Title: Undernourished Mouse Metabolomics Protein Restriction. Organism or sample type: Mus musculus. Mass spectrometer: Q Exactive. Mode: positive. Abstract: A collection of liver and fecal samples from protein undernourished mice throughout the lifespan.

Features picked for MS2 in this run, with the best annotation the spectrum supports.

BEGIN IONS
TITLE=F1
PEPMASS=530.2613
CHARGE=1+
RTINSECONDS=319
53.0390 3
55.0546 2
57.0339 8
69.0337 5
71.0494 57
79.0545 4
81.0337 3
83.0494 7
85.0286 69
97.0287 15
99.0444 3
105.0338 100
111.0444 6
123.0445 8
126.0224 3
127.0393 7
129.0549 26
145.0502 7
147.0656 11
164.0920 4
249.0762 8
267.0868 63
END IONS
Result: Likely formula C25H36O11 ([M+NH4]+, ion C25H40NO11+).
Peak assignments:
m/z 267.0868 C13H15O6+
m/z 249.0762 C13H13O5+
m/z 147.0656 C6H11O4+
m/z 145.0502 C6H9O4+
m/z 129.0549 C6H9O3+
m/z 127.0393 C6H7O3+
m/z 123.0445 C7H7O2+
m/z 111.0444 C6H7O2+
m/z 105.0338 C7H5O+
m/z 97.0287 C5H5O2+
m/z 85.0286 C4H5O2+
m/z 83.0494 C5H7O+
m/z 79.0545 C6H7+
m/z 71.0494 C4H7O+
m/z 69.0337 C4H5O+
m/z 57.0339 C3H5O+

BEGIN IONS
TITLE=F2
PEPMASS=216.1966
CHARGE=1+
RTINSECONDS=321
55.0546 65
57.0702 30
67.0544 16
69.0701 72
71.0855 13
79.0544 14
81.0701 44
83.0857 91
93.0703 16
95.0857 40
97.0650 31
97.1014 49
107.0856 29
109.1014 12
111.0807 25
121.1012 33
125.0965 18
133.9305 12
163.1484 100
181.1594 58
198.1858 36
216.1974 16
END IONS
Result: The ion is C12H26NO2+. Class: Fatty Acyls.
Peak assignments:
m/z 216.1974 C12H26NO2+ (precursor)
m/z 198.1858 C12H24NO+ loss of H2O
m/z 181.1594 C12H21O+ loss of H2O + NH3
m/z 163.1484 C12H19+ loss of 2 H2O + NH3
m/z 121.1012 C9H13+ loss of C3H13NO2
m/z 111.0807 C7H11O+ loss of C5H15NO
m/z 109.1014 C8H13+ loss of C4H13NO2
m/z 107.0856 C8H11+ loss of C4H15NO2
m/z 97.1014 C7H13+ loss of C5H13NO2
m/z 97.0650 C6H9O+ loss of C6H17NO
m/z 95.0857 C7H11+ loss of C5H15NO2
m/z 93.0703 C7H9+ loss of C5H17NO2
m/z 83.0857 C6H11+ loss of C6H15NO2
m/z 81.0701 C6H9+ loss of C6H17NO2
m/z 79.0544 C6H7+ loss of C6H19NO2
m/z 71.0855 C5H11+ loss of C7H15NO2
m/z 69.0701 C5H9+ loss of C7H17NO2
m/z 67.0544 C5H7+ loss of C7H19NO2
m/z 57.0702 C4H9+ loss of C8H17NO2
m/z 55.0546 C4H7+ loss of C8H19NO2

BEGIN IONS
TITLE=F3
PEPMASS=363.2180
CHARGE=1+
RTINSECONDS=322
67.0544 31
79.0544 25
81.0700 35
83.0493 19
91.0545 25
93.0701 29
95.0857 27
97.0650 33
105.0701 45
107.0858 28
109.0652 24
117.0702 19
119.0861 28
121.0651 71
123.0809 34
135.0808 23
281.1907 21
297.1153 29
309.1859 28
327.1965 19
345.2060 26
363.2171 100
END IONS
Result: Likely formula C21H30O5 ([M+H]+, ion C21H31O5+). Class: Steroids and steroid derivatives.
Chance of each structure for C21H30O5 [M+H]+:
Hydrocortisone, CC12CCC(=O)C=C1CCC1C2C(O)CC2(C)C1CCC2(O)C(=O)CO (13%)
6-Hydroxycorticosterone, CC12CCC(=O)C=C1C(O)CC1C2C(O)CC2(C)C(C(=O)CO)CCC12 (7%)
CC12CCC(=O)C=C1CCC1C2C(O)CC2(C=O)C(C(O)CO)CCC12 (6%)
CC12CCC(=O)C=C1CCC1C2C(O)CC2(C)C(C(=O)C(O)O)CCC12 (5%)
other (69%)
Peak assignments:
m/z 363.2171 C21H31O5+ (precursor)
m/z 345.2060 C21H29O4+ loss of H2O
m/z 327.1965 C21H27O3+ loss of 2 H2O
m/z 309.1859 C21H25O2+ loss of 3 H2O
m/z 281.1907 C20H25O+ loss of CH6O4
m/z 135.0808 C9H11O+
m/z 123.0809 C8H11O+
m/z 121.0651 C8H9O+
m/z 119.0861 C9H11+
m/z 117.0702 C9H9+
m/z 109.0652 C7H9O+
m/z 107.0858 C8H11+
m/z 105.0701 C8H9+
m/z 97.0650 C6H9O+
m/z 95.0857 C7H11+
m/z 93.0701 C7H9+
m/z 91.0545 C7H7+
m/z 83.0493 C5H7O+
m/z 81.0700 C6H9+
m/z 79.0544 C6H7+
m/z 67.0544 C5H7+

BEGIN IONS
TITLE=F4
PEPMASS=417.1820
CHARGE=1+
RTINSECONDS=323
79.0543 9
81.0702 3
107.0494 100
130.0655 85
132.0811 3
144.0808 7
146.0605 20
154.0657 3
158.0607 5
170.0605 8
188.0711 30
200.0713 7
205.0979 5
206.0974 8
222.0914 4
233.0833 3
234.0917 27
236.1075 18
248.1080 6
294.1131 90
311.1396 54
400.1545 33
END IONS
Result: Likely formula C25H24N2O4 ([M+H]+, ion C25H25N2O4+).
Peak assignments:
m/z 400.1545 C25H22NO4+ loss of NH3
m/z 311.1396 C18H19N2O3+ loss of C7H6O
m/z 294.1131 C18H16NO3+ loss of C7H9NO
m/z 248.1080 C17H14NO+ loss of C8H11NO3
m/z 236.1075 C16H14NO+ loss of C9H11NO3
m/z 234.0917 C16H12NO+ loss of C9H13NO3
m/z 206.0974 C15H12N+
m/z 205.0979 C11H13N2O2+
m/z 200.0713 C12H10NO2+
m/z 188.0711 C11H10NO2+
m/z 170.0605 C11H8NO+
m/z 158.0607 C10H8NO+
m/z 146.0605 C9H8NO+
m/z 144.0808 C10H10N+
m/z 130.0655 C9H8N+
m/z 107.0494 C7H7O+
m/z 79.0543 C6H7+

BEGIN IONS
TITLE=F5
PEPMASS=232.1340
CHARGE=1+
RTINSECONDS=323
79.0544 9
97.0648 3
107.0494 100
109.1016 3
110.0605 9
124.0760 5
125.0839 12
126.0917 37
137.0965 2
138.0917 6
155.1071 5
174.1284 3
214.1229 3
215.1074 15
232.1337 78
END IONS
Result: Likely formula C14H17NO2 ([M+H]+, ion C14H18NO2+).
Peak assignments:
m/z 232.1337 C14H18NO2+ (precursor)
m/z 215.1074 C14H15O2+ loss of NH3
m/z 155.1071 C9H15O2+ loss of C5H3N
m/z 138.0917 C8H12NO+ loss of C6H6O
m/z 126.0917 C7H12NO+ loss of C7H6O
m/z 124.0760 C7H10NO+ loss of C7H8O
m/z 110.0605 C6H8NO+ loss of C8H10O
m/z 107.0494 C7H7O+ loss of C7H11NO
m/z 79.0544 C6H7+ loss of C8H11NO2

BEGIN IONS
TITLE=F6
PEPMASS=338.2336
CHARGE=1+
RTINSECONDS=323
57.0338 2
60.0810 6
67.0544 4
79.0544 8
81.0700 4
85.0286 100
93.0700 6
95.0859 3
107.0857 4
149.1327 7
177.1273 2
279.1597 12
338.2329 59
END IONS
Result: Fragments are those of a acylcarnitine. Mass fits CAR 12:3, C19H31NO4, as [M+H]+.
Peak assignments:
m/z 338.2329 C19H32NO4+ (precursor)
m/z 279.1597 C16H23O4+ loss of C3H9N
m/z 149.1327 C11H17+ loss of C8H15NO4
m/z 93.0700 C7H9+
m/z 85.0286 C4H5O2+
m/z 81.0700 C6H9+
m/z 79.0544 C6H7+
m/z 60.0810 C3H10N+

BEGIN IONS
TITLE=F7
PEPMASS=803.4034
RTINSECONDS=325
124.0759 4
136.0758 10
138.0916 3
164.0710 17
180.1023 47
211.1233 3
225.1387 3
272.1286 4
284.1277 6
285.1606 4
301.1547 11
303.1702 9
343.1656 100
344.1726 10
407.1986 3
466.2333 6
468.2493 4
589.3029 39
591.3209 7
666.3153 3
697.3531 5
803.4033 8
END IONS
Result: No annotation.

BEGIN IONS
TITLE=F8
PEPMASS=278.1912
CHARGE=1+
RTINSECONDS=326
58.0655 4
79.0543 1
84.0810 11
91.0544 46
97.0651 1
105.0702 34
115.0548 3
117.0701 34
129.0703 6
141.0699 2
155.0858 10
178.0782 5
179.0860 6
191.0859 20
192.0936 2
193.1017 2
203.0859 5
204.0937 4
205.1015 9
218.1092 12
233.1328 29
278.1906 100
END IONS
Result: C20H23N, seen as [M+H]+. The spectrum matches Amitriptyline, CN(C)CCC=C1c2ccccc2CCc2ccccc21 (MSI level 2).
Peak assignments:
m/z 278.1906 C20H24N+ (precursor)
m/z 233.1328 C18H17+ loss of C2H7N
m/z 218.1092 C17H14+•
m/z 205.1015 C16H13+ (*C=C1c2ccccc2CCc2ccccc21)
m/z 193.1017 C15H13+ loss of C5H11N
m/z 191.0859 C15H11+ loss of C5H13N
m/z 179.0860 C14H11+ loss of C6H13N
m/z 178.0782 C14H10+•
m/z 155.0858 C12H11+ loss of C8H13N
m/z 141.0699 C11H9+ loss of C9H15N
m/z 129.0703 C10H9+ loss of C10H15N
m/z 117.0701 C9H9+ loss of C11H15N
m/z 115.0548 C9H7+ loss of C11H17N
m/z 105.0702 C8H9+ loss of C12H15N
m/z 91.0544 C7H7+ benzyl/tropylium
m/z 84.0810 C5H10N+ loss of C15H14
m/z 79.0543 C6H7+ loss of C14H17N
m/z 58.0655 C3H8N+ dimethyliminium

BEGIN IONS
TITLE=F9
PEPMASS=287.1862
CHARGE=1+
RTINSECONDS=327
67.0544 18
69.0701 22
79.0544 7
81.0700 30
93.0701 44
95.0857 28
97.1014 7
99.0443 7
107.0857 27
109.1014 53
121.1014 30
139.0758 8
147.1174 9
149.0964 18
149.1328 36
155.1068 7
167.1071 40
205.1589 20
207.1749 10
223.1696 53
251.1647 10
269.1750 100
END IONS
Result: Likely formula C15H26O5 ([M+H]+, ion C15H27O5+).
Chance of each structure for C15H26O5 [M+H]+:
8-oxopentadecanedioic acid, O=C(O)CCCCCCC(=O)CCCCCCC(=O)O (6%)
4-oxopentadecanedioic acid, O=C(O)CCCCCCCCCCC(=O)CCC(=O)O (4%)
other (90%)
Peak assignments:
m/z 269.1750 C15H25O4+ loss of H2O
m/z 251.1647 C15H23O3+ loss of 2 H2O
m/z 223.1696 C14H23O2+ loss of CH2O2 + H2O
m/z 207.1749 C14H23O+ loss of CH4O4
m/z 205.1589 C14H21O+ loss of CH6O4
m/z 167.1071 C10H15O2+ loss of C5H12O3
m/z 155.1068 C9H15O2+ loss of C6H12O3
m/z 149.1328 C11H17+ loss of C4H10O5
m/z 149.0964 C10H13O+ loss of C5H14O4
m/z 147.1174 C11H15+ loss of C4H12O5
m/z 139.0758 C8H11O2+ loss of C7H16O3
m/z 121.1014 C9H13+ loss of C6H14O5
m/z 109.1014 C8H13+ loss of C7H14O5
m/z 107.0857 C8H11+ loss of C7H16O5
m/z 99.0443 C5H7O2+ loss of C10H20O3
m/z 97.1014 C7H13+ loss of C8H14O5
m/z 95.0857 C7H11+ loss of C8H16O5
m/z 93.0701 C7H9+ loss of C8H18O5
m/z 81.0700 C6H9+
m/z 79.0544 C6H7+
m/z 69.0701 C5H9+
m/z 67.0544 C5H7+

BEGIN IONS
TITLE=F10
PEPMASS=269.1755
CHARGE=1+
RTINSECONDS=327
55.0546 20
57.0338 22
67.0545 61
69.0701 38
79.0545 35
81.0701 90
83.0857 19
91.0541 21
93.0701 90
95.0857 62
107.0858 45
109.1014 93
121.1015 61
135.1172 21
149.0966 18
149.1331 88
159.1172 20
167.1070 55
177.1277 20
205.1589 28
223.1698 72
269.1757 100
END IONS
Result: The ion is C15H25O4+. Co-elutes with F9, which gives this ion as a fragment: possibly formed in the source.
Peak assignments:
m/z 269.1757 C15H25O4+ (precursor)
m/z 223.1698 C14H23O2+ loss of CH2O2
m/z 205.1589 C14H21O+ loss of CH2O2 + H2O
m/z 177.1277 C12H17O+ loss of C3H8O3
m/z 167.1070 C10H15O2+ loss of C5H10O2
m/z 159.1172 C12H15+ loss of C3H10O4
m/z 149.1331 C11H17+ loss of C4H8O4
m/z 149.0966 C10H13O+ loss of C5H12O3
m/z 135.1172 C10H15+ loss of C5H10O4
m/z 121.1015 C9H13+ loss of C6H12O4
m/z 109.1014 C8H13+ loss of C7H12O4
m/z 107.0858 C8H11+ loss of C7H14O4
m/z 95.0857 C7H11+ loss of C8H14O4
m/z 93.0701 C7H9+ loss of C8H16O4
m/z 91.0541 C7H7+ loss of C8H18O4
m/z 83.0857 C6H11+ loss of C9H14O4
m/z 81.0701 C6H9+ loss of C9H16O4
m/z 79.0545 C6H7+ loss of C9H18O4
m/z 69.0701 C5H9+
m/z 67.0545 C5H7+
m/z 57.0338 C3H5O+
m/z 55.0546 C4H7+

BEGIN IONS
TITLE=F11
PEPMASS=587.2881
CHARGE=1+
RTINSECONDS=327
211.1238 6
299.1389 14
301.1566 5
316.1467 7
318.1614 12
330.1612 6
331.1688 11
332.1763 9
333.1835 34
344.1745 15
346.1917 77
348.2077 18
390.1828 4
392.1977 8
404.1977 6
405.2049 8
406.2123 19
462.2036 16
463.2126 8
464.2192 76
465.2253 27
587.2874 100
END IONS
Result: Likely formula C33H38N4O6 ([M+H]+, ion C33H39N4O6+).
Chance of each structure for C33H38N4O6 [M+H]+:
C=CC1=C(C)C(Cc2[nH]c(C=c3[nH]c(=CC4=NC(=O)C(C)C4=CC)c(C)c3CCC(=O)O)c(CCC(=O)O)c2C)NC1=O (49%)
other (51%)
Peak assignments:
m/z 587.2874 C33H39N4O6+ (precursor)
m/z 464.2192 C26H30N3O5+ loss of C7H9NO
m/z 463.2126 C28H31O6+ loss of C5H8N4
m/z 462.2036 C26H28N3O5+ loss of C7H11NO
m/z 406.2123 C24H28N3O3+ loss of C9H11NO3
m/z 405.2049 C24H27N3O3+•
m/z 404.1977 C24H26N3O3+ loss of C9H13NO3
m/z 392.1977 C23H26N3O3+ loss of C10H13NO3
m/z 390.1828 C23H24N3O3+ loss of C10H15NO3
m/z 348.2077 C22H26N3O+
m/z 346.1917 C22H24N3O+
m/z 344.1745 C19H24N2O4+•
m/z 333.1835 C21H23N3O+•
m/z 332.1763 C21H22N3O+
m/z 330.1612 C21H20N3O+
m/z 318.1614 C20H20N3O+
m/z 301.1566 C17H21N2O3+
m/z 299.1389 C17H19N2O3+
m/z 211.1238 C14H15N2+

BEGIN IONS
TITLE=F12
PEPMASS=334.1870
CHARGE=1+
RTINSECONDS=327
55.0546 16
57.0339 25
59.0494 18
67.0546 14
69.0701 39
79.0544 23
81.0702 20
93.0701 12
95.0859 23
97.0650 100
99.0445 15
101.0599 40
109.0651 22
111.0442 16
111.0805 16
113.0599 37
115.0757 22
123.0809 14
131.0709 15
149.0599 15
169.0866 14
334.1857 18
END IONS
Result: Likely formula C15H24O7 ([M+NH4]+, ion C15H28NO7+).
Chance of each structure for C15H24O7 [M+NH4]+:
CC1(C)OCC(C2OC(C)(C)OC2C2OC(C)(C)OC2=O)O1 (11%)
other (89%)
Peak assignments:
m/z 334.1857 C15H28NO7+ (precursor)
m/z 169.0866 C9H13O3+ loss of C6H15NO4
m/z 149.0599 C9H9O2+ loss of C6H19NO5
m/z 131.0709 C6H11O3+
m/z 123.0809 C8H11O+
m/z 115.0757 C6H11O2+
m/z 113.0599 C6H9O2+
m/z 111.0805 C7H11O+
m/z 111.0442 C6H7O2+
m/z 109.0651 C7H9O+
m/z 101.0599 C5H9O2+
m/z 99.0445 C5H7O2+
m/z 97.0650 C6H9O+
m/z 95.0859 C7H11+
m/z 93.0701 C7H9+
m/z 81.0702 C6H9+
m/z 79.0544 C6H7+
m/z 69.0701 C5H9+
m/z 67.0546 C5H7+
m/z 59.0494 C3H7O+
m/z 57.0339 C3H5O+
m/z 55.0546 C4H7+
